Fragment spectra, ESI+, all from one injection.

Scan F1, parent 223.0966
[107.0861, 10][C8H11+] [109.0651, 9][C7H9O+]
[121.0651, 24][C8H9O+] [135.0805, 50][C9H11O+ (C3H4O3 lost)]
[145.0647, 7][C10H9O+ (C2H6O3 lost)] [149.0598, 100][C9H9O2+ (C3H6O2 lost)]
[149.0960, 8][C10H13O+ (C2H2O3 lost)] [163.0754, 60][C10H11O2+ (C2H4O2 lost)]
[163.1117, 14] [177.0910, 19][C11H13O2+ (CH2O2 lost)]
[177.1275, 7] [181.0859, 11][C10H13O3+ (C2H2O lost)]
[191.0701, 19][C11H11O3+ (CH4O lost)] [191.0813, 7]
[195.1014, 9][C11H15O3+ (CO lost)] [205.0861, 20][C12H13O3+ (H2O lost)]
[205.1225, 17] [223.0961, 81][C12H15O4+ precursor]
-> Composition C12H15O4+; not identified further. tR 4.2 min.

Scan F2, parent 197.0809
[79.0549, 19][C6H7+] [105.0704, 12][C8H9+ (C2H4O4 lost)]
[107.0496, 15][C7H7O+ (C3H6O3 lost)] [107.0859, 23][C8H11+ (C2H2O4 lost)]
[109.0652, 23][C7H9O+ (C3H4O3 lost)] [123.0807, 42][C8H11O+ (C2H2O3 lost)]
[133.0648, 11][C9H9O+ (CH2O2 + H2O lost)] [133.1013, 13]
[135.1169, 10] [137.0598, 86][C8H9O2+ (C2H4O2 lost)]
[137.0961, 13] [151.0754, 100][C9H11O2+ (CH2O2 lost)]
[161.0961, 12] [165.0549, 18][C9H9O3+ (CH4O lost)]
[169.0860, 69][C9H13O3+ (CO lost)] [179.0703, 30][C10H11O3+ (H2O lost)]
[179.1067, 33] [197.0811, 37][C10H13O4+ precursor]
-> Composition C10H13O4+; not identified further. tR 4.2 min.

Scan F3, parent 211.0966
[105.0702, 16][C8H9+] [107.0859, 11][C8H11+]
[109.0652, 25][C7H9O+] [119.0858, 12][C9H11+ (C2H4O4 lost)]
[123.0806, 21][C8H11O+ (C3H4O3 lost)] [133.0648, 12][C9H9O+ (C2H6O3 lost)]
[137.0598, 28][C8H9O2+ (C3H6O2 lost)] [137.0962, 17][C9H13O+ (C2H2O3 lost)]
[147.0804, 16][C10H11O+ (CH2O2 + H2O lost)] [151.0754, 58][C9H11O2+ (C2H4O2 lost)]
[151.1116, 14] [165.0911, 34][C10H13O2+ (CH2O2 lost)]
[175.1119, 11] [179.0702, 21][C10H11O3+ (CH4O lost)]
[183.1017, 12][C10H15O3+ (CO lost)] [193.0861, 30][C11H13O3+ (H2O lost)]
[193.1224, 21] [211.0964, 100][C11H15O4+ precursor]
-> Composition C11H15O4+; not identified further. tR 4.2 min.

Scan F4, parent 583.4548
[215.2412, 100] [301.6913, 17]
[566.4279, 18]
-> Unknown. tR 4.3 min.

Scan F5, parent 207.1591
[57.0342, 5][C3H5O+] [59.0499, 14][C3H7O+]
[73.0654, 100][C4H9O+] [131.1068, 7][C7H15O2+ (C3H8O2 lost)]
-> Ion C10H23O4+, likely [M+H]+ of C10H22O4; structure open. Likely class: Organooxygen compounds. tR 4.3 min.
Structure candidates for C10H22O4 [M+H]+, most likely first: COCC(C)OCC(C)OCC(C)O, p=44% | 2-[2-(2-methoxypropoxy)propoxy]propan-1-ol, COC(C)COC(C)COC(C)CO, p=4% | other, p=52%

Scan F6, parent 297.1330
[111.0444, 80][C6H7O2+] [149.0962, 17][C10H13O+]
[151.0754, 27][C9H11O2+] [173.0961, 25][C12H13O+]
[177.0909, 17][C11H13O2+] [191.1066, 31][C12H15O2+]
[201.0914, 19][C13H13O2+ (C2H8O4 lost)] [209.1172, 100][C12H17O3+ (C3H4O3 lost)]
[215.1068, 16][C14H15O2+ (CH6O4 lost)] [215.2043, 58]
[219.1015, 23][C13H15O3+ (C2H6O3 lost)] [233.0923, 17]
[233.1169, 24][C14H17O3+ (CH2O2 + H2O lost)] [251.1275, 58][C14H19O4+ (CH2O2 lost)]
[261.1120, 64][C15H17O4+ (2 H2O lost)] [265.1188, 20]
[279.1227, 37][C15H19O5+ (H2O lost)] [297.1319, 45][C15H21O6+ precursor]
-> Ion C15H21O6+, likely [M+H]+ of C15H20O6; structure open. tR 4.3 min.
Structure candidates for C15H20O6 [M+H]+, most likely first: Cyclocalopin A, CC1=CCC2(C(O)C1=O)C1C(C)COC(=O)C1OC2(C)O, p=11% | other, p=89%

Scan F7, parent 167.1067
[84.9603, 46] [93.0704, 15][C7H9+ (C3H6O2 lost)]
[95.0496, 100][C6H7O+ (C4H8O lost)] [97.0652, 11][C6H9O+ (C4H6O lost)]
[102.9707, 13] [107.0495, 8][C7H7O+ (C3H8O lost)]
[107.0859, 36][C8H11+ (C2H4O2 lost)] [109.0651, 97][C7H9O+ (C3H6O lost)]
[111.0807, 13][C7H11O+ (C3H4O lost)] [120.9810, 7]
[121.0650, 8][C8H9O+ (C2H6O lost)] [121.1014, 17][C9H13+ (CH2O2 lost)]
[125.0599, 11][C7H9O2+ (C3H6 lost)] [137.0961, 8][C9H13O+ (CH2O lost)]
[139.0753, 95][C8H11O2+ (C2H4 lost)] [143.9968, 7]
[149.0961, 47][C10H13O+ (H2O lost)] [167.1066, 58][C10H15O2+ precursor]
-> Composition C10H15O2+; not identified further. tR 4.3 min.

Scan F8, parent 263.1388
[110.0604, 2][C6H8NO+] [124.0760, 2][C7H10NO+]
[145.1012, 2][C11H13+] [152.0707, 8][C8H10NO2+]
[157.1013, 2][C12H13+] [161.0961, 2][C11H13O+]
[175.0753, 3][C11H11O2+ (C3H8N2O lost)] [175.1116, 2][C12H15O+ (C2H4N2O2 lost)]
[189.0908, 3][C12H13O2+ (C2H6N2O lost)] [203.0702, 3][C12H11O3+ (C2H8N2 lost)]
[203.1068, 3][C13H15O2+ (CH4N2O lost)] [217.0862, 3][C13H13O3+ (CH6N2 lost)]
[217.1227, 3] [219.8863, 3]
[245.0805, 2] [245.1164, 3]
[245.1287, 3][C14H17N2O2+ (H2O lost)] [263.1392, 100][C14H19N2O3+ precursor]
-> Composition C14H19N2O3+; not identified further. tR 4.3 min.

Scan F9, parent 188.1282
[55.0550, 7][C4H7+] [83.0498, 7][C5H7O+]
[83.0861, 45][C6H11+] [84.0450, 10][C4H6NO+]
[111.0443, 11][C6H7O2+ (C3H11NO lost)] [111.0807, 46][C7H11O+ (C2H7NO2 lost)]
[126.0550, 10][C6H8NO2+ (C3H10O lost)] [128.0707, 17][C6H10NO2+ (C3H8O lost)]
[128.1071, 30][C7H14NO+ (C2H4O2 lost)] [138.0914, 9][C8H12NO+ (CH6O2 lost)]
[139.0753, 70][C8H11O2+ (CH7NO lost)] [153.0910, 10][C9H13O2+ (H2O + NH3 lost)]
[156.1019, 100][C8H14NO2+ (CH4O lost)] [157.0859, 19][C8H13O3+ (CH5N lost)]
[170.0813, 12] [171.1014, 9][C9H15O3+ (NH3 lost)]
[174.1124, 71][C8H16NO3+ (CH2 lost)] [188.1279, 8][C9H18NO3+ precursor]
-> Ion C9H18NO3+, likely [M+H]+ of C9H17NO3; structure open. Likely class: Fatty Acyls. tR 4.3 min.
Structure candidates for C9H17NO3 [M+H]+, most likely first: methyl 8-amino-8-oxooctanoate, COC(=O)CCCCCCC(N)=O, p=35% | 9-amino-9-oxononanoic acid, NC(=O)CCCCCCCC(=O)O, p=4% | other, p=61%

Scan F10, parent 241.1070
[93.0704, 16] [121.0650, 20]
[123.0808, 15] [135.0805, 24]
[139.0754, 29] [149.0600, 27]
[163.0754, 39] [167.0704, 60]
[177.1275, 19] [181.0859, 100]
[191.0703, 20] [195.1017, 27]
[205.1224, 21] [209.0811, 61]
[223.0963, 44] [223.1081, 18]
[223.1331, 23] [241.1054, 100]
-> Unassigned. tR 4.3 min.

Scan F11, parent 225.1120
[95.0496, 42][C6H7O+] [107.0495, 68][C7H7O+]
[111.0445, 5][C6H7O2+] [119.0858, 5][C9H11+]
[123.0807, 4][C8H11O+] [137.0961, 5][C9H13O+ (C3H4O3 lost)]
[147.0804, 5][C10H11O+ (C2H6O3 lost)] [151.0754, 77][C9H11O2+ (C3H6O2 lost)]
[165.0911, 10][C10H13O2+ (C2H4O2 lost)] [167.0703, 100][C9H11O3+ (C3H6O lost)]
[179.1066, 9][C11H15O2+ (CH2O2 lost)] [193.0858, 7][C11H13O3+ (CH4O lost)]
[193.0971, 8] [207.1016, 11][C12H15O3+ (H2O lost)]
[220.0619, 4] [225.1115, 16][C12H17O4+ precursor]
-> Composition C12H17O4+; not identified further. tR 4.4 min.

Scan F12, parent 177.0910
[83.0498, 5][C5H7O+ (C6H6O lost)] [91.0548, 3][C7H7+ (C4H6O2 lost)]
[93.0704, 4][C7H9+ (C4H4O2 lost)] [95.0497, 18][C6H7O+ (C5H6O lost)]
[105.0703, 4][C8H9+ (C3H4O2 lost)] [107.0859, 5][C8H11+ (C3H2O2 lost)]
[117.0702, 11][C9H9+ (C2H4O2 lost)] [121.0651, 2][C8H9O+ (C3H4O lost)]
[121.1015, 2][C9H13+ (C2O2 lost)] [128.9510, 4]
[131.0606, 2] [131.0857, 17][C10H11+ (CH2O2 lost)]
[135.0806, 4][C9H11O+ (C2H2O lost)] [146.9614, 4]
[149.0597, 3][C9H9O2+ (C2H4 lost)] [149.0962, 12][C10H13O+ (CO lost)]
[159.0805, 31][C11H11O+ (H2O lost)] [177.0910, 100][C11H13O2+ precursor]
-> Composition C11H13O2+; not identified further. tR 4.4 min.

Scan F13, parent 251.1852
[57.0343, 7][C3H5O+] [59.0499, 100][C3H7O+]
[117.0913, 24][C6H13O2+] [191.0706, 5]
[191.1069, 4] [205.0861, 4]
[218.2635, 6] [251.1858, 8][C12H27O5+ precursor]
-> Ion C12H27O5+, likely [M+H]+ of C12H26O5; structure open. Likely class: Organooxygen compounds. tR 4.4 min.
Structure candidates for C12H26O5 [M+H]+, most likely first: Tetrapropylene glycol, CC(O)COC(C)COC(C)COC(C)CO, p=52% | CC(O)COC(C)COCC(C)OCC(C)O, p=5% | 1-[2-[2-(2-hydroxypropoxy)propoxy]propoxy]propan-2-ol, CC(O)COCC(C)OCC(C)OCC(C)O, p=5% | CC(O)COCC(C)OC(C)COCC(C)O, p=5% | other, p=33%

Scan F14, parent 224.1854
[59.0499, 6][C3H7O+] [73.0655, 100][C4H9O+]
[113.9638, 5] [122.0601, 5]
[131.1068, 19][C7H15O2+ (C3H11NO2 lost)] [136.0759, 7]
[159.9690, 5] [164.0704, 16]
[164.1073, 8] [178.1224, 5]
[192.0655, 25] [192.1014, 5]
[196.0969, 22] [206.0812, 8]
[206.1169, 8] [207.1591, 12][C10H23O4+ (NH3 lost)]
[220.9350, 8]
-> Ion C10H26NO4+, likely [M+NH4]+ of C10H22O4; structure open. Likely class: Organooxygen compounds. tR 4.4 min.

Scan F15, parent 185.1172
[85.0290, 20] [93.0704, 9][C7H9+ (C3H8O3 lost)]
[97.0652, 7][C6H9O+ (C4H8O2 lost)] [101.0601, 8][C5H9O2+ (C5H8O lost)]
[105.0703, 7][C8H9+ (C2H8O3 lost)] [107.0859, 78][C8H11+ (C2H6O3 lost)]
[109.0651, 27][C7H9O+ (C3H8O2 lost)] [111.0444, 68][C6H7O2+ (C4H10O lost)]
[121.1014, 46][C9H13+ (CH2O2 + H2O lost)] [125.0599, 14][C7H9O2+ (C3H8O lost)]
[125.0962, 9][C8H13O+ (C2H4O2 lost)] [127.0391, 8]
[139.1117, 27][C9H15O+ (CH2O2 lost)] [149.0961, 63][C10H13O+ (2 H2O lost)]
[153.0546, 14] [167.1066, 100][C10H15O2+ (H2O lost)]
[171.0651, 9] [185.1170, 7][C10H17O3+ precursor]
-> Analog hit: Loliolide | CC1(C)CC(O)CC2(C)OC(=O)C=C12 | [M+H]+ | delta -12.0000 | -C. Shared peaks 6, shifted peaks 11. So [M+H]+ of C10H16O3. Treat the relationship as a lead only. tR 4.4 min.

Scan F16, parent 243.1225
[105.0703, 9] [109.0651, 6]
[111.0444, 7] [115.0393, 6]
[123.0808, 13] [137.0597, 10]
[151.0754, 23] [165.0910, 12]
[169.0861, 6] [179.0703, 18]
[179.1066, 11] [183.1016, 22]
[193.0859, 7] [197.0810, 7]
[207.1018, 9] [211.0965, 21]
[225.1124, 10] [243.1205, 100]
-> Unknown. tR 4.4 min.

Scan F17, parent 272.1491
[90.0555, 13][C3H8NO2+] [109.0652, 12][C7H9O+]
[111.0444, 85][C6H7O2+] [121.1016, 8][C9H13+]
[123.1169, 8][C9H15+] [137.0965, 7][C9H13O+]
[139.1117, 10][C9H15O+] [165.0909, 20][C10H13O2+]
[167.1067, 100][C10H15O2+] [191.1067, 7][C12H15O2+ (CH7NO3 lost)]
[209.1173, 29][C12H17O3+ (CH5NO2 lost)] [219.1016, 11][C13H15O3+ (2 H2O + NH3 lost)]
[220.1630, 8] [237.1122, 19][C13H17O4+ (H2O + NH3 lost)]
[240.1229, 14][C12H18NO4+ (CH4O lost)] [254.1384, 14][C13H20NO4+ (H2O lost)]
[255.1227, 76][C13H19O5+ (NH3 lost)] [272.1494, 26][C13H22NO5+ precursor]
-> Composition C13H22NO5+; not identified further. tR 4.6 min.

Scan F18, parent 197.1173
[93.0704, 15][C7H9+] [99.0445, 20][C5H7O2+ (C6H10O lost)]
[107.0859, 24][C8H11+ (C3H6O3 lost)] [109.0652, 18][C7H9O+ (C4H8O2 lost)]
[109.1015, 14][C8H13+ (C3H4O3 lost)] [119.0858, 43][C9H11+ (C2H6O3 lost)]
[123.0806, 25][C8H11O+ (C3H6O2 lost)] [133.1012, 28][C10H13+ (CH2O2 + H2O lost)]
[135.1169, 23][C10H15+ (CH2O3 lost)] [137.0597, 42][C8H9O2+ (C3H8O lost)]
[137.0961, 51][C9H13O+ (C2H4O2 lost)] [151.0754, 20][C9H11O2+ (C2H6O lost)]
[151.1117, 32][C10H15O+ (CH2O2 lost)] [161.0960, 19][C11H13O+ (2 H2O lost)]
[165.0911, 21][C10H13O2+ (CH4O lost)] [179.0703, 13]
[179.1066, 99][C11H15O2+ (H2O lost)] [197.1173, 100][C11H17O3+ precursor]
-> Ion C11H17O3+, likely [M+H]+ of C11H16O3; structure open. tR 4.6 min.
Structure candidates for C11H16O3 [M+H]+, most likely first: Loliolide, CC1(C)CC(O)CC2(C)OC(=O)C=C12, p=28% | other, p=72%

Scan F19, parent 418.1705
[245.0811, 35] [277.1079, 39][C15H17O5+]
[301.6916, 35] [305.1016, 34]
[323.1124, 48][C16H19O7+ (C2H9NO3 lost)] [337.1285, 59][C17H21O7+ (CH7NO3 lost)]
[341.0979, 86] [351.1078, 44][C17H19O8+ (CH9NO2 lost)]
[355.1394, 34][C17H23O8+ (CH5NO2 lost)] [365.1227, 75][C18H21O8+ (2 H2O + NH3 lost)]
[365.1609, 31] [369.1183, 40][C17H21O9+ (CH7NO lost)]
[377.1227, 47] [383.1335, 100][C18H23O9+ (H2O + NH3 lost)]
[383.1694, 41] [400.1440, 49]
[400.1808, 45] [401.1440, 48][C18H25O10+ (NH3 lost)]
-> Composition C18H28NO10+; not identified further. tR 4.6 min.

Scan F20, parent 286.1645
[101.0601, 6][C5H9O2+] [121.1014, 6][C9H13+]
[123.0806, 14][C8H11O+] [125.0599, 9][C7H9O2+]
[163.1117, 7][C11H15O+] [165.0910, 100][C10H13O2+]
[187.1116, 13][C13H15O+ (CH9NO4 lost)] [205.1221, 18][C13H17O2+ (CH7NO3 lost)]
[220.9407, 8] [223.1326, 14][C13H19O3+ (CH5NO2 lost)]
[226.1062, 7] [233.1170, 9][C14H17O3+ (2 H2O + NH3 lost)]
[245.0327, 7] [251.1279, 25][C14H19O4+ (H2O + NH3 lost)]
[254.1386, 7][C13H20NO4+ (CH4O lost)] [269.1031, 7]
[269.1382, 68][C14H21O5+ (NH3 lost)] [286.1641, 10][C14H24NO5+ precursor]
-> Ion C14H24NO5+, likely [M+NH4]+ of C14H20O5; structure open. tR 4.7 min.

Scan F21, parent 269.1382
[101.0602, 8][C5H9O2+] [111.0445, 8][C6H7O2+]
[123.0806, 17][C8H11O+] [125.0598, 10][C7H9O2+]
[163.1118, 10][C11H15O+] [165.0911, 100][C10H13O2+]
[187.1119, 13][C13H15O+ (CH6O4 lost)] [191.0704, 8][C11H11O3+ (C3H10O2 lost)]
[191.1068, 8][C12H15O2+ (C2H6O3 lost)] [205.1225, 16][C13H17O2+ (CH2O2 + H2O lost)]
[209.0811, 11][C11H13O4+ (C3H8O lost)] [223.0969, 8][C12H15O4+ (C2H6O lost)]
[223.1328, 9][C13H19O3+ (CH2O2 lost)] [233.1172, 9][C14H17O3+ (2 H2O lost)]
[237.0761, 8] [251.0917, 9]
[251.1277, 25][C14H19O4+ (H2O lost)] [269.1383, 26][C14H21O5+ precursor]
-> Composition C14H21O5+; not identified further. tR 4.7 min.

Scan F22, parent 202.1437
[107.0859, 17][C8H11+ (C2H9NO3 lost)] [121.1014, 11][C9H13+ (CH7NO3 lost)]
[125.0963, 8][C8H13O+ (C2H7NO2 lost)] [131.0857, 7][C10H11+ (H9NO3 lost)]
[139.1118, 4][C9H15O+ (CH5NO2 lost)] [149.0962, 60][C10H13O+ (2 H2O + NH3 lost)]
[167.1067, 100][C10H15O2+ (H2O + NH3 lost)] [170.1175, 6][C9H16NO2+ (CH4O lost)]
[184.1333, 20][C10H18NO2+ (H2O lost)] [185.1173, 36][C10H17O3+ (NH3 lost)]
-> Composition C10H20NO3+; not identified further. Likely class: Lactones. tR 4.7 min.

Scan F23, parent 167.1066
[79.0549, 14][C6H7+ (C4H8O2 lost)] [84.9603, 39]
[93.0704, 24][C7H9+ (C3H6O2 lost)] [102.9707, 12]
[105.0703, 11][C8H9+ (C2H6O2 lost)] [107.0495, 8][C7H7O+ (C3H8O lost)]
[107.0859, 79][C8H11+ (C2H4O2 lost)] [109.0651, 28][C7H9O+ (C3H6O lost)]
[120.9811, 7] [121.1014, 35][C9H13+ (CH2O2 lost)]
[125.0599, 8][C7H9O2+ (C3H6 lost)] [125.0963, 16][C8H13O+ (C2H2O lost)]
[131.0856, 23][C10H11+ (2 H2O lost)] [139.0753, 9][C8H11O2+ (C2H4 lost)]
[139.1117, 7][C9H15O+ (CO lost)] [143.9968, 7]
[149.0961, 100][C10H13O+ (H2O lost)] [167.1067, 88][C10H15O2+ precursor]
-> Composition C10H15O2+; not identified further. Possibly formed in the source. Possibly an in-source product of F22. tR 4.7 min.

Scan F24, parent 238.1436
[107.0859, 5][C8H11+] [135.1169, 12][C10H15+]
[161.0962, 5][C11H13O+ (C2H7NO2 lost)] [178.0863, 4][C10H12NO2+ (C3H8O lost)]
[179.1067, 23][C11H15O2+ (C2H5NO lost)] [197.1173, 100][C11H17O3+ (C2H3N lost)]
[206.0807, 6] [238.1436, 16][C13H20NO3+ precursor]
-> Composition C13H20NO3+; not identified further. tR 4.8 min.

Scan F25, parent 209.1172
[99.0445, 12][C5H7O2+] [107.0858, 5][C8H11+]
[109.0651, 6][C7H9O+] [121.0650, 6][C8H9O+ (C4H8O2 lost)]
[121.1013, 8][C9H13+ (C3H4O3 lost)] [131.0856, 5][C10H11+ (C2H6O3 lost)]
[135.0804, 8][C9H11O+ (C3H6O2 lost)] [145.1012, 12][C11H13+ (CH2O2 + H2O lost)]
[149.0596, 7][C9H9O2+ (C3H8O lost)] [149.0961, 16][C10H13O+ (C2H4O2 lost)]
[163.0754, 7][C10H11O2+ (C2H6O lost)] [163.1117, 29][C11H15O+ (CH2O2 lost)]
[173.0961, 21][C12H13O+ (2 H2O lost)] [177.0910, 8][C11H13O2+ (CH4O lost)]
[181.0858, 6][C10H13O3+ (C2H4 lost)] [191.0703, 6]
[191.1066, 100][C12H15O2+ (H2O lost)] [209.1173, 49][C12H17O3+ precursor]
-> Composition C12H17O3+; not identified further. tR 4.8 min.

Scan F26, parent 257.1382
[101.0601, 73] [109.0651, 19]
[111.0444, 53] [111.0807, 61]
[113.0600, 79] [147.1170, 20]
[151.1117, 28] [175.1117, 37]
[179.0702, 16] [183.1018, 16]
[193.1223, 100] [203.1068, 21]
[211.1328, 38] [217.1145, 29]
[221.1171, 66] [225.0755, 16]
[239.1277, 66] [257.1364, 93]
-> Not annotated. tR 4.8 min.

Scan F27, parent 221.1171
[105.0704, 11][C8H9+] [111.0445, 12][C6H7O2+]
[113.0601, 12][C6H9O2+] [119.0858, 15][C9H11+]
[133.0649, 12][C9H9O+ (C4H8O2 lost)] [133.1013, 21][C10H13+ (C3H4O3 lost)]
[147.0804, 17][C10H11O+ (C3H6O2 lost)] [147.1168, 10][C11H15+ (C2H2O3 lost)]
[161.0598, 21][C10H9O2+ (C3H8O lost)] [161.0961, 28][C11H13O+ (C2H4O2 lost)]
[175.0753, 18][C11H11O2+ (C2H6O lost)] [175.1118, 40][C12H15O+ (CH2O2 lost)]
[179.1067, 19][C11H15O2+ (C2H2O lost)] [193.0864, 10][C11H13O3+ (C2H4 lost)]
[193.1225, 11][C12H17O2+ (CO lost)] [203.0705, 10]
[203.1068, 31][C13H15O2+ (H2O lost)] [221.1174, 100][C13H17O3+ precursor]
-> Composition C13H17O3+; not identified further. tR 4.8 min.

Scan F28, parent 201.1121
[91.0547, 8][C7H7+] [93.0704, 9][C7H9+]
[95.0860, 17][C7H11+] [101.0238, 16][C4H5O3+]
[109.1015, 14][C8H13+ (C2H4O4 lost)] [119.0858, 79][C9H11+ (CH6O4 lost)]
[137.0961, 100][C9H13O+ (CH2O2 + H2O lost)] [147.0804, 9][C10H11O+ (3 H2O lost)]
[155.1066, 10][C9H15O2+ (CH2O2 lost)] [165.0911, 16][C10H13O2+ (2 H2O lost)]
[183.1016, 6][C10H15O3+ (H2O lost)] [201.1121, 83][C10H17O4+ precursor]
-> Composition C10H17O4+; not identified further. tR 4.8 min.

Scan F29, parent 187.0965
[71.0498, 7][C4H7O+] [81.0705, 46][C6H9+]
[85.0654, 17][C5H9O+] [91.0547, 30][C7H7+ (C2H8O4 lost)]
[99.0809, 15][C6H11O+ (C3H4O3 lost)] [109.0651, 72][C7H9O+ (C2H6O3 lost)]
[109.1015, 5][C8H13+ (CH2O4 lost)] [123.9455, 5]
[127.0755, 22][C7H11O2+ (C2H4O2 lost)] [133.1013, 11]
[137.0597, 41][C8H9O2+ (CH6O2 lost)] [141.0910, 32][C8H13O2+ (CH2O2 lost)]
[151.0754, 10][C9H11O2+ (2 H2O lost)] [151.1117, 8]
[155.0703, 19][C8H11O3+ (CH4O lost)] [163.9403, 8]
[169.0859, 100][C9H13O3+ (H2O lost)] [181.9508, 6]
-> Composition C9H15O4+; not identified further. tR 4.8 min.

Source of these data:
Study organism: Synechococcus and Environmental
Instrument: Q-Exactive HF
Preparation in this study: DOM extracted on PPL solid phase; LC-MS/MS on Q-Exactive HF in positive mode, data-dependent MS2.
Method: Q-Exactive HF, positive mode, MS2
Title: InterLab DOM Comparison Lab 8 - Raw and mzML files
